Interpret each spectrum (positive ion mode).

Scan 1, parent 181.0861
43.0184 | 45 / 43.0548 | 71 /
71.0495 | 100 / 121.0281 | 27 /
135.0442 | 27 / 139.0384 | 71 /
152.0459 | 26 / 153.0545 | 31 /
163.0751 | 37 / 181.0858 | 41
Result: Main product ions: 139.0384 C7H7O3+, 71.0495 C4H7O+. The ion is C10H13O3+. May be an in-source fragment. Elutes at 8.7 min.

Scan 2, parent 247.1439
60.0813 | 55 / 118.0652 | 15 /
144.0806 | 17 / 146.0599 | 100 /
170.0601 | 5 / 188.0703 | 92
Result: Main product ions: 188.0703 C11H10NO2+, 170.0601 C11H8NO+, 146.0599 C9H8NO+, 144.0806 C10H10N+, 118.0652 C8H8N+, 60.0813 C3H10N+. [M+H]+, C14H18N2O2, C(c1c[nH]c2ccccc12)C(C(=O)[O-])[N+](C)(C)C, Hypaphorine [level 2]. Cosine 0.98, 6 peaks. Elutes at 4.1 min.

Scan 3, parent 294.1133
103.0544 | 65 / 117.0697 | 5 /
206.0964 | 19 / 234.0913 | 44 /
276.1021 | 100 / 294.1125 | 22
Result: The precursor loses H2O (water) to 276.1021, C2H4O2 (acetic acid) to 234.0913. Level 2: oxaprozin | C18H15NO3 | [M+H]+ | O=C(O)CCc1nc(-c2ccccc2)c(-c2ccccc2)o1. (Organoheterocyclic compounds > Azoles). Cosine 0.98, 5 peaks. Elutes at 9.5 min.

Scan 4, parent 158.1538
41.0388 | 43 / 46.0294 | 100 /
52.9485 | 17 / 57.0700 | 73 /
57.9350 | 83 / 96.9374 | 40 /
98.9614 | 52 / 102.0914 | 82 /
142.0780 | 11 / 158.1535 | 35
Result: Likely formula C9H19NO ([M+H]+, ion C9H20NO+). Elutes at 8.9 min.
Candidates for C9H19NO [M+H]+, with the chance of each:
- N,N-dibutylformamide, CCCCN(C=O)CCCC (11%)
- N,N-bis(2-methylpropyl)formamide, CC(C)CN(C=O)CC(C)C (6%)
- none of these (83%)

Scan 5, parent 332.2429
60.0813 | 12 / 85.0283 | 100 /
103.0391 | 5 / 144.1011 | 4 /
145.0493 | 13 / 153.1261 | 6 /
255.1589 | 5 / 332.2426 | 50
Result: Peaks explained: 145.0493 C6H9O4+, 85.0283 C4H5O2+, 60.0813 C3H10N+. [M+H]+ of CAR 10:0;O, C17H33NO5 (rule-based lipid annotation). Only the carbons, unsaturation and extra oxygens of the chain are known. Elutes at 7.4 min.

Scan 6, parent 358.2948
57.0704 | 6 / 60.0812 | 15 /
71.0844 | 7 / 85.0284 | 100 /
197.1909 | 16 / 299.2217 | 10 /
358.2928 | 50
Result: Main product ions: 299.2217 C17H31O4+, 85.0284 C4H5O2+, 71.0844 C5H11+, 60.0812 C3H10N+. Fragments are those of a acylcarnitine. Mass fits CAR 13:0, C20H39NO4, as [M+H]+. Elutes at 9.6 min.

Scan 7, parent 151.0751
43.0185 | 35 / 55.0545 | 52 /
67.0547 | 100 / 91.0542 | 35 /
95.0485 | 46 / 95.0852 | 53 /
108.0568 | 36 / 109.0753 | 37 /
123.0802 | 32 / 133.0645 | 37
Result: Main product ions: 133.0645 C9H9O+, 95.0852 C7H11+, 95.0485 C6H7O+, 67.0547 C5H7+, 55.0545 C4H7+, 43.0185 C2H3O+. The ion is C9H11O2+. Elutes at 8.2 min.
Candidates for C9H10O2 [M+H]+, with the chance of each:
- CC1=CC(=O)C(C)=C(C)C1=O (9%)
- CC=Cc1ccc(C)c(=O)o1 (in silico) (3%)
- none of these (88%)

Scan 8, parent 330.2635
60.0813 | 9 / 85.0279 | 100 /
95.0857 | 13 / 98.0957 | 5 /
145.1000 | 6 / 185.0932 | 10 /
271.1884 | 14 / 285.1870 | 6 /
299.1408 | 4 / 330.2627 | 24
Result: Fragment formulas: 95.0857 C7H11+, 85.0279 C4H5O2+, 60.0813 C3H10N+. acylcarnitine; CAR 11:0; C18H35NO4; [M+H]+. Elutes at 8.8 min.

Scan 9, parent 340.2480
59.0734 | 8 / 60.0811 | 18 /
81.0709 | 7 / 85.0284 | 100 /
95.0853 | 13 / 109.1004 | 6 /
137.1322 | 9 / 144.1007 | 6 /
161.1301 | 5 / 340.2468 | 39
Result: Peaks explained: 144.1007 C7H14NO2+, 137.1322 C10H17+, 109.1004 C8H13+, 95.0853 C7H11+, 85.0284 C4H5O2+, 60.0811 C3H10N+. Lipid: CAR 12:2 (C19H33NO4, [M+H]+). Double-bond position and branching are not determined. Elutes at 8.7 min.

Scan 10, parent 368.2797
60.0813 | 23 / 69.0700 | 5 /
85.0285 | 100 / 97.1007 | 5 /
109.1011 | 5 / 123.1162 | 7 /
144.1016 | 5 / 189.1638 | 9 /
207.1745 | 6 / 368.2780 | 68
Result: Main product ions: 85.0285 C4H5O2+, 60.0813 C3H10N+. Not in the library, but it fragments like CAR 18:2 offset by -56.0626 = -C4H8. So [M+H]+ of C21H37NO4. Reads as C4H8 fewer (shorter chain). Elutes at 9.3 min.

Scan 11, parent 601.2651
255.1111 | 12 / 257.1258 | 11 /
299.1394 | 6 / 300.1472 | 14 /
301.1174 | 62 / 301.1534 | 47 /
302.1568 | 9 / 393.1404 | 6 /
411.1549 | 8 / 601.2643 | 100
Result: Main product ions: 301.1534 C17H21N2O3+, 301.1174 C16H17N2O4+. Likely formula C33H36N4O7 ([M+H]+, ion C33H37N4O7+). Class: Tetrapyrroles and derivatives. Elutes at 6.6 min.

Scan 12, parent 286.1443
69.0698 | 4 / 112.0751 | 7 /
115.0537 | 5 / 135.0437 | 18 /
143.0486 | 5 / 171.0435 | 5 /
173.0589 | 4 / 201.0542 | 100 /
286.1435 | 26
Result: Neutral losses: C5H11N (piperidine) to 201.0542. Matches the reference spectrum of Piperine. Formula C17H19NO3, ion [M+H]+, structure O1COc2cc(C=CC=CC(=O)N3CCCCC3)ccc21. Elutes at 9.5 min.

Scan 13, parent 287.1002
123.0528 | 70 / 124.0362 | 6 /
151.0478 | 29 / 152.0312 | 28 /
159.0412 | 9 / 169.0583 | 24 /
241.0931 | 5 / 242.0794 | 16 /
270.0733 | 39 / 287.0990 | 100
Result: Neutral losses: H3N (ammonia) to 270.0733. [M+Na]+ of Phenylacetylglutamine (C13H16N2O4); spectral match. C(CC(NC(=O)Cc1ccccc1)C(=O)O)C(N)=O. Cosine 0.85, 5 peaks. Elutes at 4.6 min.

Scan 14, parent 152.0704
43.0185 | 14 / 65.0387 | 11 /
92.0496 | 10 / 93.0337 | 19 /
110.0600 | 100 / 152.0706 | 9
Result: Neutral formula C8H9NO2 ([M+H]+); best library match Acetaminophen, SMILES CC(=O)Nc1ccc(O)cc1. Could also be 2-Acetamidophenol (CC(=O)Nc1ccccc1O). Compound class: Benzenoids / Phenols. Elutes at 3.5 min.

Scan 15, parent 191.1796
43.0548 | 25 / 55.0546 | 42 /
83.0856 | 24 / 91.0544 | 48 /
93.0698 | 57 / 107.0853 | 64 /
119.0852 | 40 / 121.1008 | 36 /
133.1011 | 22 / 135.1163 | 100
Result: Peaks explained: 135.1163 C10H15+, 107.0853 C8H11+, 93.0698 C7H9+. The ion is C14H23+. Elutes at 10.0 min.

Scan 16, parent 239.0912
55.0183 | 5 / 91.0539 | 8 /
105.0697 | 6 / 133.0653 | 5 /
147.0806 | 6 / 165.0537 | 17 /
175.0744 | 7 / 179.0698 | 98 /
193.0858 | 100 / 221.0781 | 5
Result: Assigned ions: 193.0858 C11H13O3+, 179.0698 C10H11O3+, 165.0537 C9H9O3+, 91.0539 C7H7+. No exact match. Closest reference: 3-hydroxy-4,6-nonadienoic acid, CCC=CC=CC(O)CC(=O)O ([M+H-H2O]+ 153.0910), shifted by +86.0004 (+C3H2O3). That gives C12H15O5+. The link is tentative. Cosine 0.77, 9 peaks. Elutes at 6.5 min.

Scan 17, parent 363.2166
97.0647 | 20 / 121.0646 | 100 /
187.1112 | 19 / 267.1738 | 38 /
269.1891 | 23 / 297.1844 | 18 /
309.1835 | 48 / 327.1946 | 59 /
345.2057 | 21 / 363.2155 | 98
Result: Losses: H4O2 (two waters) to 327.1946. Putatively Hydrocortisone (C21H30O5, [M+H]+): CC12CCC(=O)C=C1CCC1C2C(O)CC2(C)C1CCC2(O)C(=O)CO. Belongs to Lipids and lipid-like molecules > Steroids and steroid derivatives. Elutes at 8.0 min.

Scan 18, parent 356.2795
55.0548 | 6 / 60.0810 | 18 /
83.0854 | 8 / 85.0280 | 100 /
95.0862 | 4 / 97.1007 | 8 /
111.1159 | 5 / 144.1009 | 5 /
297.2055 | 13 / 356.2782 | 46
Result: Peaks explained: 297.2055 C17H29O4+, 97.1007 C7H13+, 85.0280 C4H5O2+, 83.0854 C6H11+, 60.0810 C3H10N+, 55.0548 C4H7+. Lipid: CAR 13:1 (C20H37NO4, [M+H]+). Elutes at 9.3 min.

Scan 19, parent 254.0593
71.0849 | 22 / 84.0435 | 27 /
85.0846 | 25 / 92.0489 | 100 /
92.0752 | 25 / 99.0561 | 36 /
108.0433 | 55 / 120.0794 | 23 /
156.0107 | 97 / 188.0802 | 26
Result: Likely formula C10H11N3O3S ([M+H]+, ion C10H12N3O3S+). Class: Benzene and substituted derivatives. Elutes at 5.3 min.

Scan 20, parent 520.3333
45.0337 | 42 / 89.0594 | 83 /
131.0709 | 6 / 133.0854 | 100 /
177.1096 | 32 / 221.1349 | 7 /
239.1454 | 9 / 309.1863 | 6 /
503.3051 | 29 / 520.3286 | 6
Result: Fragment formulas: 503.3051 C22H47O12+, 133.0854 C6H13O3+, 89.0594 C4H9O2+, 45.0337 C2H5O+. undecaethylene glycol, OCCOCCOCCOCCOCCOCCOCCOCCOCCOCCOCCO; C22H46O12, [M+NH4]+. No standard was run. Class: Organooxygen compounds. Elutes at 6.3 min.
Candidates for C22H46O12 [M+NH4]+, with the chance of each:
- undecaethylene glycol, OCCOCCOCCOCCOCCOCCOCCOCCOCCOCCOCCO (91%)
- none of these (9%)

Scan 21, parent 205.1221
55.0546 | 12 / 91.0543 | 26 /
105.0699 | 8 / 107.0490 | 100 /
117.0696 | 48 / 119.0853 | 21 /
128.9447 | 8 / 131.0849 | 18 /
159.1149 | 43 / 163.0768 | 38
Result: Peaks explained: 117.0696 C9H9+, 107.0490 C7H7O+. 2-Hydroxyibuprofen, CC(C(=O)O)c1ccc(CC(C)(C)O)cc1; C13H18O3, [M+H-H2O]+. No standard was run. Class: Phenylpropanoic acids. Elutes at 7.8 min.
Candidates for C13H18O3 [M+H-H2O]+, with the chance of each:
- 2-Hydroxyibuprofen, CC(C(=O)O)c1ccc(CC(C)(C)O)cc1 (91%)
- none of these (9%)

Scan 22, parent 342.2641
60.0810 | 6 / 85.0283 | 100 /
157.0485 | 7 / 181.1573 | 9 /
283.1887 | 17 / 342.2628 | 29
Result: Assigned ions: 283.1887 C16H27O4+, 157.0485 C7H9O4+, 85.0283 C4H5O2+. Fragments are those of a acylcarnitine. Mass fits CAR 12:1, C19H35NO4, as [M+H]+. Double-bond position and branching are not determined. Elutes at 9.0 min.

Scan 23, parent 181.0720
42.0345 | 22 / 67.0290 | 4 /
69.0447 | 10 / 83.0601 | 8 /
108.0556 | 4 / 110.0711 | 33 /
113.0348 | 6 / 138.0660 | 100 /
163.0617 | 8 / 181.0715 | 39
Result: Assigned ions: 163.0617 C7H7N4O+, 138.0660 C6H8N3O+, 110.0711 C5H8N3+, 69.0447 C3H5N2+. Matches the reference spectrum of Theobromine. Formula C7H8N4O2, ion [M+H]+, structure Cn1cnc2c1c(=O)[nH]c(=O)n2C. Regioisomers cannot be ruled out by MS2. Elutes at 3.7 min.

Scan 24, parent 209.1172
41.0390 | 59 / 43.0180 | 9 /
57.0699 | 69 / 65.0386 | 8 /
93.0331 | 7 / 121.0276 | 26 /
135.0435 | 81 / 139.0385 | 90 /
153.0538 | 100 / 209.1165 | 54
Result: Fragments: 153.0538 C8H9O3+, 139.0385 C7H7O3+, 135.0435 C8H7O2+, 121.0276 C7H5O2+, 57.0699 C4H9+, 41.0390 C3H5+. The ion is C12H17O3+. Elutes at 9.8 min.

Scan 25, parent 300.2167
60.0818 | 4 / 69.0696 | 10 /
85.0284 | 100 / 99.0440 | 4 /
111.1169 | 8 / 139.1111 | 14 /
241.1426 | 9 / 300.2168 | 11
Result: Assigned ions: 139.1111 C9H15O+, 85.0284 C4H5O2+, 69.0696 C5H9+. [M+H]+ of CAR 9:1, C16H29NO4 (rule-based lipid annotation). The chain is known only by its carbons and double bonds. Elutes at 7.0 min.

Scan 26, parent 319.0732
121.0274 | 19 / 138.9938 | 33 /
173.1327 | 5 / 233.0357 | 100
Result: Fragment formulas: 233.0357 C13H10ClO2+, 138.9938 C7H4ClO+, 121.0274 C7H5O2+. Fenofibric acid, CC(C)(Oc1ccc(C(=O)c2ccc(Cl)cc2)cc1)C(=O)O; C17H15ClO4, [M+H]+. No standard was run. Class: Benzene and substituted derivatives. Elutes at 9.7 min.
Candidates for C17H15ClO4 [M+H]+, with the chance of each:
- Fenofibric acid, CC(C)(Oc1ccc(C(=O)c2ccc(Cl)cc2)cc1)C(=O)O (92%)
- none of these (8%)

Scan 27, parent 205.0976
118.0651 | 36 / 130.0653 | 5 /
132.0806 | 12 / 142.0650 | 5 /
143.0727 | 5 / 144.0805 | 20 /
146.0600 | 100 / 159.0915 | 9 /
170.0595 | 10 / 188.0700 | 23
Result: Losses: H3N (ammonia) to 188.0700. Tryptophan, C11H12N2O2, [M+H]+, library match (level 2). SMILES NC(Cc1c[nH]c2ccccc12)C(=O)O. Elutes at 3.9 min.

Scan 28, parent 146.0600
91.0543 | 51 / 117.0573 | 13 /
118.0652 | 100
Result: Peaks explained: 118.0652 C8H8N+, 91.0543 C7H7+. The ion is C9H8NO+. May be an in-source fragment. Elutes at 3.9 min.

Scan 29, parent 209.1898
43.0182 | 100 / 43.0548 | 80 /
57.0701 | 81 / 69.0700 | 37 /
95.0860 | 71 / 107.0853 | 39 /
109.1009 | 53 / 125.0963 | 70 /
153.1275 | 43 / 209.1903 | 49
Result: Assigned ions: 57.0701 C4H9+, 43.0182 C2H3O+. The ion is C14H25O+. Elutes at 9.9 min.

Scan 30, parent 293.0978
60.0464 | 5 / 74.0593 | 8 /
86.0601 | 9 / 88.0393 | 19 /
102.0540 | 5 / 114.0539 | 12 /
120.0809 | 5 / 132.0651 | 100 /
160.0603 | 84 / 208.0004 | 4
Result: Peaks explained: 160.0603 C6H10NO4+, 132.0651 C5H10NO3+, 88.0393 C3H6NO2+. [M+H]+ of EDTA (C10H16N2O8); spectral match. O=C(O)CN(CCN(CC(=O)O)CC(=O)O)CC(=O)O. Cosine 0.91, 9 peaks. Elutes at 3.5 min.

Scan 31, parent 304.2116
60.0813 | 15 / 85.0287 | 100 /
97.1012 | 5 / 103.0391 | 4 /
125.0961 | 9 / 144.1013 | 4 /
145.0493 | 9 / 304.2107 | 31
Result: Fragment formulas: 145.0493 C6H9O4+, 125.0961 C8H13O+, 85.0287 C4H5O2+, 60.0813 C3H10N+. Fragments are those of a acylcarnitine. Mass fits CAR 8:0;O, C15H29NO5, as [M+H]+. The places of the oxygens and of any double bond are not determined. Elutes at 5.7 min.

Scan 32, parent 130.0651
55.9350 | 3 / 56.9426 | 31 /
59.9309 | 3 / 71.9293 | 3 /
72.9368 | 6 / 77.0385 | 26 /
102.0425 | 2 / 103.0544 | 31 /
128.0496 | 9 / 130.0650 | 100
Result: Peaks explained: 103.0544 C8H7+, 77.0385 C6H5+. The ion is C9H8N+. Elutes at 6.9 min.

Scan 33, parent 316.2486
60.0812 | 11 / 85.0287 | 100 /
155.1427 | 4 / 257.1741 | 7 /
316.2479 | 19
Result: Characteristic ions: 85.0287 acylcarnitine marker, 60.0812 protonated trimethylamine. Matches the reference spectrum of CAR 10:0: C17H33NO4, ion [M+H]+. Class: acylcarnitine. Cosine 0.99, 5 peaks. Elutes at 8.4 min.

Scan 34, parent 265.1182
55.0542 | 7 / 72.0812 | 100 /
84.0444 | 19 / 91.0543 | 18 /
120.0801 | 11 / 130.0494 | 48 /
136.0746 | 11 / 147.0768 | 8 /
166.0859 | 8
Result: Phenylacetylglutamine, NC(=O)CCC(NC(=O)Cc1ccccc1)C(=O)O or a close isomer (C13H16N2O4, [M+H]+). Class: Carboxylic acids and derivatives. Elutes at 4.7 min.
Candidates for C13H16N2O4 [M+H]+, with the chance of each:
- Phenylacetylglutamine, NC(=O)CCC(NC(=O)Cc1ccccc1)C(=O)O (48%)
- none of these (52%)

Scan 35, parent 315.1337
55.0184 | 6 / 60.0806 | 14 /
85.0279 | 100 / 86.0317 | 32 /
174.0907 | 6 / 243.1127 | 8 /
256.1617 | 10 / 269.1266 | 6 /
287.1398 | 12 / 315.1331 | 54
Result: Assigned ions: 287.1398 C16H19N2O3+, 243.1127 C14H15N2O2+, 174.0907 C11H12NO+, 85.0279 C4H5O2+, 60.0806 C3H10N+, 55.0184 C3H3O+. The ion is C17H19N2O4+. Elutes at 8.1 min.

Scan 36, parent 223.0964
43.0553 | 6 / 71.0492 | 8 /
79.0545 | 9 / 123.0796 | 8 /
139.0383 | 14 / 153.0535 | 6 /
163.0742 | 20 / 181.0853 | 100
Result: Fragment formulas: 181.0853 C10H13O3+, 163.0742 C10H11O2+, 139.0383 C7H7O3+, 123.0796 C8H11O+, 79.0545 C6H7+, 71.0492 C4H7O+. The ion is C12H15O4+. Class: Fatty Acyls. Elutes at 8.8 min.
Candidates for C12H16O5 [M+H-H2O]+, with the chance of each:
- CMPF, CCCc1oc(CCC(=O)O)c(C(=O)O)c1C (30%)
- none of these (70%)

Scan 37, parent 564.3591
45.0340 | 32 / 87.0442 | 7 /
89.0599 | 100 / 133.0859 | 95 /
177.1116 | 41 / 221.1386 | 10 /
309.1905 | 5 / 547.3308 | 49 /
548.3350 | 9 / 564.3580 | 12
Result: Neutral losses: H3N (ammonia) to 547.3308. C24H50O13, seen as [M+NH4]+. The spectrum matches dodecaethylene glycol, C(COCCOCCOCCOCCOCCOCCOCCOCCOCCO)OCCOCCO (MSI level 2). Elutes at 6.5 min.

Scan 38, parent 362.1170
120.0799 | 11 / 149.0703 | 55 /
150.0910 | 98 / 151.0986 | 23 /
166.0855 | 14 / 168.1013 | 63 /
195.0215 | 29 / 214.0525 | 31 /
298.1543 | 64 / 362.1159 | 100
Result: Peaks explained: 298.1543 C17H20N3O2+, 150.0910 C9H12NO+. Tentative: Omeprazole sulfone (C17H19N3O4S, [M+H]+), c1cc2[nH]c(S(=O)(=O)Cc3ncc(C)c(OC)c3C)nc2cc1OC, or a close isomer. Class: Benzimidazoles. Elutes at 7.4 min.

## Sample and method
Source: Homo sapiens
Acquired on: 6545 Q-TOF LC/MS
Run details: method: reversed-phase LC; dose: 5 uL injection
Title: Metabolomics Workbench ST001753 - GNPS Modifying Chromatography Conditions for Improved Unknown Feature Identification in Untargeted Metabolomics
Keywords: GNPS
